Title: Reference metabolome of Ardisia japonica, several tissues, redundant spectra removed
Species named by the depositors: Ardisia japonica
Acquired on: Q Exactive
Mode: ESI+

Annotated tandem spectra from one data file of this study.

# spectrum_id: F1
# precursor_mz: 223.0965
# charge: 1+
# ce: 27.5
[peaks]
163.0754 999 "C10H11O2+"
137.0597 307 "C8H9O2+"
177.0910 262 "C11H13O2+"
205.0860 175 "C12H13O3+"
223.0964 145 "C12H15O4+ precursor"
107.0496 124 "C7H7O+"
135.0805 102 "C9H11O+"
149.0961 68 "C10H13O+"
103.0547 48 "C8H7+"
117.0702 48 "C9H9+"
57.0344 44 "C3H5O+"
105.0702 37
161.0596 34
//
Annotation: Likely formula C12H14O4 ([M+H]+, ion C12H15O4+). Confidence 0.85.

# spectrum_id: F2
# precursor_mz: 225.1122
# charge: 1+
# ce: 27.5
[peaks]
207.1016 999 "C12H15O3+"
163.0754 324 "C10H11O2+"
151.0754 322 "C9H11O2+"
137.0598 303 "C8H9O2+"
179.1068 186 "C11H15O2+"
123.0807 131 "C8H11O+"
189.0909 124 "C12H13O2+"
174.0677 79
129.0700 76 "C10H9+"
151.0393 73 "C8H7O3+"
147.0804 71 "C10H11O+"
165.0911 66 "C10H13O2+"
91.0548 50 "C7H7+"
175.0755 45 "C11H11O2+"
107.0496 41 "C7H7O+"
119.0857 39
55.0551 38
225.1117 38 "C12H17O4+ precursor"
135.0807 35
105.0704 34
161.0962 32
109.0651 31
//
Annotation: Likely formula C12H16O4 ([M+H]+, ion C12H17O4+). Confidence 0.97.

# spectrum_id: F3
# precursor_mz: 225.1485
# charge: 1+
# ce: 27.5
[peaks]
149.0962 999 "C10H13O+"
121.1015 403 "C9H13+"
137.0962 302 "C9H13O+"
189.1275 246 "C13H17O+"
105.0704 165 "C8H9+"
93.0705 156 "C7H9+"
109.1016 153 "C8H13+"
119.0857 135 "C9H11+"
71.0500 127 "C4H7O+"
161.1328 100 "C12H17+"
147.1168 99 "C11H15+"
207.1380 78 "C13H19O2+"
91.0549 71 "C7H7+"
107.0859 69 "C8H11+"
171.1174 61 "C13H15+"
67.0549 59 "C5H7+"
79.0549 58 "C6H7+"
81.0705 58 "C6H9+"
133.1012 51 "C10H13+"
225.1492 44 "C13H21O3+ precursor"
123.0808 42 "C8H11O+"
147.0805 39
95.0861 38
174.1047 37
131.0860 34
156.0932 33
109.0651 32
145.1012 32
//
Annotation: Likely formula C13H20O3 ([M+H]+, ion C13H21O3+). Confidence 0.90.
